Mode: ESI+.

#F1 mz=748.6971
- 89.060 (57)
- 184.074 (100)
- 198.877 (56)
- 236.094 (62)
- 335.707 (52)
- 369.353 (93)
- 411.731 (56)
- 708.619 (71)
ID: cholesteryl ester; CE 24:3; C51H86O2; [M+NH4]+. It comes off at 785 s. Energy setting: 23.

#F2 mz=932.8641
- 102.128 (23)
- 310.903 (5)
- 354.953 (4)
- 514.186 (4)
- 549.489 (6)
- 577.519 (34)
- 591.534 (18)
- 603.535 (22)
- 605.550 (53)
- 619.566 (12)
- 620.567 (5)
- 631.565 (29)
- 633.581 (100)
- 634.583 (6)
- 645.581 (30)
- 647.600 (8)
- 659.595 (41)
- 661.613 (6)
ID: Composition C59H114NO6+; not identified further. It comes off at 787 s. Energy setting: 23.
Peaks:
661.613 = C43H81O4+
659.595 = C43H79O4+
645.581 = C42H77O4+
633.581 = C41H77O4+
631.565 = C41H75O4+
619.566 = C40H75O4+
605.550 = C39H73O4+
603.535 = C39H71O4+
591.534 = C38H71O4+
577.519 = C37H69O4+
549.489 = C35H65O4+

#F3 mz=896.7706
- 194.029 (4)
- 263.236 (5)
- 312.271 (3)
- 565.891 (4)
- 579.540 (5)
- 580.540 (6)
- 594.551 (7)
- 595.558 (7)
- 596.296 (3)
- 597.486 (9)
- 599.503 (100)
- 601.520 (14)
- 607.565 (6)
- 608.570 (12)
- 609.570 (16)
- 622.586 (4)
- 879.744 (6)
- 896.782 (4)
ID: Likely formula C57H98O6 ([M+NH4]+, ion C57H102NO6+). It comes off at 791 s. Energy setting: 23.
Peaks:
879.744 = C57H99O6+ (loss of NH3)
607.565 = C39H75O4+
601.520 = C39H69O4+
599.503 = C39H67O4+
597.486 = C39H65O4+
263.236 = C18H31O+

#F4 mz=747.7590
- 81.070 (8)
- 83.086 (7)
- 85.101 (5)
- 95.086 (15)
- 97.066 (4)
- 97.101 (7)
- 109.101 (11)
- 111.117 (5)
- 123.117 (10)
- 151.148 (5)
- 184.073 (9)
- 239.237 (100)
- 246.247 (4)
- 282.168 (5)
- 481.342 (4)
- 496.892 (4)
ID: Ion C50H99O3+; neutral C50H98O3, RDBE 2; structure open. It comes off at 794 s. Energy setting: 23.
Peaks:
239.237 = C16H31O+
151.148 = C11H19+
123.117 = C9H15+
111.117 = C8H15+
109.101 = C8H13+
97.101 = C7H13+
95.086 = C7H11+
85.101 = C6H13+
83.086 = C6H11+
81.070 = C6H9+

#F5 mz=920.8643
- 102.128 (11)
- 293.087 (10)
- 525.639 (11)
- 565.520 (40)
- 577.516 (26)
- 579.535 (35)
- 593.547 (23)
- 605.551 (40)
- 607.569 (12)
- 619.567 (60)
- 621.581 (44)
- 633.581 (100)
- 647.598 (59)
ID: Composition C58H114NO6+; not identified further. It comes off at 796 s. Energy setting: 23.
Peaks:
647.598 = C42H79O4+
633.581 = C41H77O4+
621.581 = C40H77O4+
619.567 = C40H75O4+
605.551 = C39H73O4+
579.535 = C37H71O4+
565.520 = C36H69O4+

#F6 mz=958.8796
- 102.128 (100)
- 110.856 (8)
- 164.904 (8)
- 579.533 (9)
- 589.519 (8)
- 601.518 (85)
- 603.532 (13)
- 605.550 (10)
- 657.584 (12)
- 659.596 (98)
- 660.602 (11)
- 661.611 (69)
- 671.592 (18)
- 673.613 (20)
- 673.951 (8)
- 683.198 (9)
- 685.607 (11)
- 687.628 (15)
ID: Composition C61H116NO6+; not identified further. Class: Glycerolipids. It comes off at 798 s. Energy setting: 23.
Peaks:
687.628 = C45H83O4+
673.613 = C44H81O4+
661.611 = C43H81O4+
659.596 = C43H79O4+
605.550 = C39H73O4+
601.518 = C39H69O4+
589.519 = C38H69O4+
579.533 = C37H71O4+

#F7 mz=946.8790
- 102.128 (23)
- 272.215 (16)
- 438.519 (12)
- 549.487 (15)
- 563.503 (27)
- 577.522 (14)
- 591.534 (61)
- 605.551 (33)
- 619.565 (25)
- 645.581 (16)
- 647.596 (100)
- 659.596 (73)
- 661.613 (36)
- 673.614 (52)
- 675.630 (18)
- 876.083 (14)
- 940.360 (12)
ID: Composition C60H116NO6+; not identified further. It comes off at 800 s. Energy setting: 23.
Peaks:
673.614 = C44H81O4+
661.613 = C43H81O4+
659.596 = C43H79O4+
647.596 = C42H79O4+
645.581 = C42H77O4+
619.565 = C40H75O4+
605.551 = C39H73O4+
591.534 = C38H71O4+
563.503 = C36H67O4+
549.487 = C35H65O4+

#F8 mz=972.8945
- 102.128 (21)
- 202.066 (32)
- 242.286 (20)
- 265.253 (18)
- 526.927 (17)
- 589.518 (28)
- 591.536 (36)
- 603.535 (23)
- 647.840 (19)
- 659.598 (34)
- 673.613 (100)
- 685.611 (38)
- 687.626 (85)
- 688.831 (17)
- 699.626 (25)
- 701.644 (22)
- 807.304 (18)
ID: Composition C62H118NO6+; not identified further. Class: Glycerolipids. It comes off at 806 s. Energy setting: 23.
Peaks:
701.644 = C46H85O4+
685.611 = C45H81O4+
673.613 = C44H81O4+
659.598 = C43H79O4+
603.535 = C39H71O4+
591.536 = C38H71O4+
589.518 = C38H69O4+
265.253 = C18H33O+

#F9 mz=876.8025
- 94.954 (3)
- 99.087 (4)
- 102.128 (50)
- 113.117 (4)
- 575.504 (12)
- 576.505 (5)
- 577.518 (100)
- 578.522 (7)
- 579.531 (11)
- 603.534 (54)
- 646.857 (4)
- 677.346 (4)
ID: Composition C55H106NO6+; not identified further. Class: Glycerolipids. It comes off at 821 s. Energy setting: 23.
Peaks:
603.534 = C39H71O4+
577.518 = C37H69O4+
575.504 = C37H67O4+

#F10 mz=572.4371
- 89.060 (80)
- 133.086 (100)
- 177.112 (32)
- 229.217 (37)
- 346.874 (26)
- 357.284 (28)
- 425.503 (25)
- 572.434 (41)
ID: Likely formula C28H58O10 ([M+NH4]+, ion C28H62NO10+). It comes off at 860 s. Energy setting: 23.
Possible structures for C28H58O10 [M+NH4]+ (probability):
7% CCCCCCCCCCOCCOCCOCCOCCOCCOCCOCCOCCOCCO
5% CCCCCCC(CCC)OCCOCCOCCOCCOCCOCCOCCOCCOCCO
4% CCCCCCCCC(C)OCCOCCOCCOCCOCCOCCOCCOCCOCCO (in silico)
84% not listed
Peaks:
572.434 = C28H62NO10+ precursor
229.217 = C14H29O2+
177.112 = C8H17O4+
133.086 = C6H13O3+
89.060 = C4H9O2+

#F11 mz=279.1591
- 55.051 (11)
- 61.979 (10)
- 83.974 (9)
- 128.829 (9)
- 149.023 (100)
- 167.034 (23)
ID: Likely formula C16H22O4 ([M+H]+, ion C16H23O4+). It comes off at 935 s. Energy setting: 23.
Possible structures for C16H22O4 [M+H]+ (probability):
19% Dibutyl phthalate, CCCCOC(=O)c1ccccc1C(=O)OCCCC
5% Diisobutyl phthalate, CC(C)COC(=O)c1ccccc1C(=O)OCC(C)C
3% Octyl hydrogen phthalate, CCCCCCCCOC(=O)c1ccccc1C(=O)O
73% not listed
Peaks:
167.034 = C8H7O4+
149.023 = C8H5O3+

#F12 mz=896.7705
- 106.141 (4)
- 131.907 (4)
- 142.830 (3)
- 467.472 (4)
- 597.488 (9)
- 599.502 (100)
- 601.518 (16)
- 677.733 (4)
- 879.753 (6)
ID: Likely formula C57H98O6 ([M+NH4]+, ion C57H102NO6+). It comes off at 944 s. Energy setting: 23.
Peaks:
601.518 = C39H69O4+
599.502 = C39H67O4+
597.488 = C39H65O4+

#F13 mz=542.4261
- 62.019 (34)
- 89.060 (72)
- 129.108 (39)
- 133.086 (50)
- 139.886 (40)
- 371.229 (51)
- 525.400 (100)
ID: Likely formula C27H56O9 ([M+NH4]+, ion C27H60NO9+). It comes off at 952 s. Energy setting: 23.
Possible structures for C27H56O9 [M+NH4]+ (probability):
46% CCCCCCCCCCCOCCOCCOCCOCCOCCOCCOCCOCCO
54% not listed
Peaks:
525.400 = C27H57O9+ (loss of NH3)
133.086 = C6H13O3+
89.060 = C4H9O2+

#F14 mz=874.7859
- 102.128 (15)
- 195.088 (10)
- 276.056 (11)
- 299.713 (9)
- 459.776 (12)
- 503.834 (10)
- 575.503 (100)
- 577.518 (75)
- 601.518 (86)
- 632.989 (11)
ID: Composition C55H104NO6+; not identified further. Class: Glycerolipids. It comes off at 964 s. Energy setting: 23.
Peaks:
601.518 = C39H69O4+
577.518 = C37H69O4+
575.503 = C37H67O4+

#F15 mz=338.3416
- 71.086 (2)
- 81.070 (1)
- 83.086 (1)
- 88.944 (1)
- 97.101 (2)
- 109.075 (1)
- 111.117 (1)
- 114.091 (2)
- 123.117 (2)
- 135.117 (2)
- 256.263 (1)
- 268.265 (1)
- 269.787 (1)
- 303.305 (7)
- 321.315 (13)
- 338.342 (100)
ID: [M+H]+ of C22H43NO. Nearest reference: FA 22:1 amide; the fit is partial. Double-bond position and branching are not determined. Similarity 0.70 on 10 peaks. It comes off at 970 s. Energy setting: 23.
Peaks:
338.342 = C22H44NO+ precursor
321.315 = C22H41O+ (loss of NH3)
303.305 = C22H39+ (loss of H2O + NH3)
256.263 = C16H34NO+ (loss of C6H10)
135.117 = C10H15+
114.091 = C6H12NO+
111.117 = C8H15+
97.101 = C7H13+
83.086 = C6H11+
81.070 = C6H9+
71.086 = C5H11+

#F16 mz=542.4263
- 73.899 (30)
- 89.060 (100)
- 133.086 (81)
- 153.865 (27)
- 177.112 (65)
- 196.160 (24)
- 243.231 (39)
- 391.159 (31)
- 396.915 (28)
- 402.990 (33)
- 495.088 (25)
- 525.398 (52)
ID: Likely formula C27H56O9 ([M+NH4]+, ion C27H60NO9+). It comes off at 982 s. Energy setting: 23.
Possible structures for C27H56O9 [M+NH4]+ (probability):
46% CCCCCCCCCCCOCCOCCOCCOCCOCCOCCOCCOCCO
54% not listed
Peaks:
243.231 = C15H31O2+
177.112 = C8H17O4+
133.086 = C6H13O3+
89.060 = C4H9O2+

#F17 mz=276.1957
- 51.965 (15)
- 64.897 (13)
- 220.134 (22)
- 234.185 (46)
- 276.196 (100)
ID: Composition C17H26NO2+; not identified further. It comes off at 1588 s. Energy setting: 23.
Peaks:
276.196 = C17H26NO2+ precursor
234.185 = C15H24NO+ (loss of C2H2O)
220.134 = C13H18NO2+ (loss of C4H8)

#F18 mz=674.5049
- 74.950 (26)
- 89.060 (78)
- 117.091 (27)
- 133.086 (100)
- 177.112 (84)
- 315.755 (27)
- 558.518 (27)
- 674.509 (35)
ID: Likely formula C33H68O12 ([M+NH4]+, ion C33H72NO12+). Class: Organooxygen compounds. It comes off at 1600 s. Energy setting: 23.
Possible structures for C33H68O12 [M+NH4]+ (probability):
51% CCCCCCCCCCCOCCOCCOCCOCCOCCOCCOCCOCCOCCOCCOCCO
49% not listed
Peaks:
674.509 = C33H72NO12+ precursor
177.112 = C8H17O4+
133.086 = C6H13O3+
117.091 = C6H13O2+
89.060 = C4H9O2+

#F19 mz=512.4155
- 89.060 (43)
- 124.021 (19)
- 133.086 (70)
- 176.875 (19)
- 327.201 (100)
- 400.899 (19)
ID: Likely formula C26H54O8 ([M+NH4]+, ion C26H58NO8+). It comes off at 1604 s. Energy setting: 23.
Possible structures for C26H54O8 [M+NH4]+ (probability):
30% Dodecylheptaglycol, CCCCCCCCCCCCOCCOCCOCCOCCOCCOCCOCCO
5% CCCCCCCCCCC(C)OCCOCCOCCOCCOCCOCCOCCO (in silico)
65% not listed
Peaks:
327.201 = C14H31O8+
133.086 = C6H13O3+
89.060 = C4H9O2+

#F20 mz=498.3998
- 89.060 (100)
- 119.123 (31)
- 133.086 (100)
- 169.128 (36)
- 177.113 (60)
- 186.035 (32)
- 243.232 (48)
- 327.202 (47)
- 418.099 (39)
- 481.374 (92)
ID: Likely formula C25H52O8 ([M+NH4]+, ion C25H56NO8+). It comes off at 1605 s. Energy setting: 23.
Possible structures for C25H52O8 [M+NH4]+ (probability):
51% CCCCCCCCCCCOCCOCCOCCOCCOCCOCCOCCO
49% not listed
Peaks:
481.374 = C25H53O8+ (loss of NH3)
243.232 = C15H31O2+
177.113 = C8H17O4+
133.086 = C6H13O3+
89.060 = C4H9O2+

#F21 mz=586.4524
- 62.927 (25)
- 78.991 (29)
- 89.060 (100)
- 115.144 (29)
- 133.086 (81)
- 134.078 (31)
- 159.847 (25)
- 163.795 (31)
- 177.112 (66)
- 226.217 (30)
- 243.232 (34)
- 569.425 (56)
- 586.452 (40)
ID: Composition C29H64NO10+; not identified further. It comes off at 1606 s. Energy setting: 23.
Peaks:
586.452 = C29H64NO10+ precursor
569.425 = C29H61O10+ (loss of NH3)
243.232 = C15H31O2+
226.217 = C14H28NO+
177.112 = C8H17O4+
133.086 = C6H13O3+
89.060 = C4H9O2+

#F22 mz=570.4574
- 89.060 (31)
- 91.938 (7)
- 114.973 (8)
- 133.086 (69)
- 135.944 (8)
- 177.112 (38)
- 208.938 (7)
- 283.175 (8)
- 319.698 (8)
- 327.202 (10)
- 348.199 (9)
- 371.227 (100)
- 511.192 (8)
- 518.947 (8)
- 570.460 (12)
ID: Likely formula C29H60O9 ([M+NH4]+, ion C29H64NO9+). It comes off at 1609 s. Energy setting: 23.
Possible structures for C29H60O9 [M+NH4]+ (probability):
23% CCCCCCCCCCCC(C)OCCOCCOCCOCCOCCOCCOCCOCCO
6% CCCCCCCCCCCCCOCCOCCOCCOCCOCCOCCOCCOCCO
3% CCCCCCC(CCCCCC)OCCOCCOCCOCCOCCOCCOCCOCCO (in silico)
68% not listed
Peaks:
570.460 = C29H64NO9+ precursor
371.227 = C16H35O9+
327.202 = C14H31O8+
283.175 = C12H27O7+
177.112 = C8H17O4+
133.086 = C6H13O3+
89.060 = C4H9O2+

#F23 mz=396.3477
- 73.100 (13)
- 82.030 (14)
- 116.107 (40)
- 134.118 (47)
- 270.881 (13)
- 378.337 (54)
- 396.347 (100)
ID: Likely formula C24H45NO3 ([M+H]+, ion C24H46NO3+). It comes off at 1618 s. Energy setting: 23.
Peaks:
396.347 = C24H46NO3+ precursor
378.337 = C24H44NO2+ (loss of H2O)
134.118 = C6H16NO2+
116.107 = C6H14NO+
82.030 = C4H4NO+
73.100 = C5H13+

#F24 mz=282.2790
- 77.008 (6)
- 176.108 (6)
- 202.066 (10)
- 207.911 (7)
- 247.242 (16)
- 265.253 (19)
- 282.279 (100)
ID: Composition C18H36NO+; not identified further. It comes off at 1629 s. Energy setting: 23.
Peaks:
282.279 = C18H36NO+ precursor
265.253 = C18H33O+ (loss of NH3)
247.242 = C18H31+ (loss of H2O + NH3)

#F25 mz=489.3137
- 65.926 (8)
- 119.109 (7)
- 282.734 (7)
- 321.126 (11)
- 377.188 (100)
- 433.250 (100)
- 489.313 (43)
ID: Likely formula C29H45O4P ([M+H]+, ion C29H46O4P+). It comes off at 1653 s. Energy setting: 23.
Possible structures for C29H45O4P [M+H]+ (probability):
20% bis(2,4-ditert-butylphenyl) methyl phosphate, COP(=O)(Oc1ccc(C(C)(C)C)cc1C(C)(C)C)Oc1ccc(C(C)(C)C)cc1C(C)(C)C
80% not listed
Peaks:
489.313 = C29H46O4P+ precursor
433.250 = C25H38O4P+ (loss of C4H8)
377.188 = C21H30O4P+

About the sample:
Species: Homo sapiens
Instrument: Thermo Orbitrap Exploris 240
Sample metadata: time: 24 hours post infection; treatment: mock infection; strain: HFF-hTERT fibroblasts; material: cultured fibroblast cells; sample source: Primary human fibroblast cells (HFF); chromatography: Reversed phase; Phenomenex Kinetex C18 (100 x 2.1mm,2.6um)
Title: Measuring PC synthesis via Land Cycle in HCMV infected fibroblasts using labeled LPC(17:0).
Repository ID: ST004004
